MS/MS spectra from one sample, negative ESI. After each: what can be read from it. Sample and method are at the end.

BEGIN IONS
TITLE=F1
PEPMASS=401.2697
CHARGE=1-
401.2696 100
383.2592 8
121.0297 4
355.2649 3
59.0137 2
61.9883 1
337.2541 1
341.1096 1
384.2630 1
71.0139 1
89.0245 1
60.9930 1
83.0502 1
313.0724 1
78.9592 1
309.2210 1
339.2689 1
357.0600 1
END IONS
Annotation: Assigned ions: 383.2592 C25H35O3-, 355.2649 C24H35O2-, 337.2541 C24H33O-, 121.0297 C7H5O2-, 71.0139 C3H3O2-, 59.0137 C2H3O2-. The ion is C25H37O4-. Collision energy 27.5.

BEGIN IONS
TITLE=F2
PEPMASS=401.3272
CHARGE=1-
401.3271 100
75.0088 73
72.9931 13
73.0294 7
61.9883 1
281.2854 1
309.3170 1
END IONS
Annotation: Main product ions: 75.0088 C2H3O3-, 73.0294 C3H5O2-, 72.9931 C2HO3-. The ion is C23H45O5-. Collision energy 27.5.

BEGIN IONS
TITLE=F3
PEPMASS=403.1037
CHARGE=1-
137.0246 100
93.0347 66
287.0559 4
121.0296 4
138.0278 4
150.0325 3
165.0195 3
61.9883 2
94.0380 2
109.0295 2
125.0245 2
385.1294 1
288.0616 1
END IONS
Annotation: Fragments: 137.0246 C7H5O3-, 93.0347 C6H5O-. C20H19O9-; most likely C20H20O9 as [M-H]-. No structure assigned. Class: Benzene and substituted derivatives. Collision energy 27.5.

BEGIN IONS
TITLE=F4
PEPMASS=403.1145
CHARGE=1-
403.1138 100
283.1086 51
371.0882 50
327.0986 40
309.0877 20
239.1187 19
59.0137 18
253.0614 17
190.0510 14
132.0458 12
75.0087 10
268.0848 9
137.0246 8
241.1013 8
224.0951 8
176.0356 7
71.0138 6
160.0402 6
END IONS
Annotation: Peaks explained: 371.0882 C18H15N2O7-, 327.0986 C17H15N2O5-, 283.1086 C16H15N2O3-. The ion is C19H19N2O8-. Collision energy 27.5.

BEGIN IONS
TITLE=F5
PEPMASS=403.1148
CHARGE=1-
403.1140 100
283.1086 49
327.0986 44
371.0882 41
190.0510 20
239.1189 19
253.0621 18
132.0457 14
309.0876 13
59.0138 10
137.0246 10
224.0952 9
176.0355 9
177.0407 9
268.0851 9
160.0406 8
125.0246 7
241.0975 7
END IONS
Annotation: Assigned ions: 371.0882 C18H15N2O7-, 327.0986 C17H15N2O5-, 283.1086 C16H15N2O3-. C19H19N2O8-; most likely C19H20N2O8 as [M-H]-. No structure assigned. Collision energy 27.5.
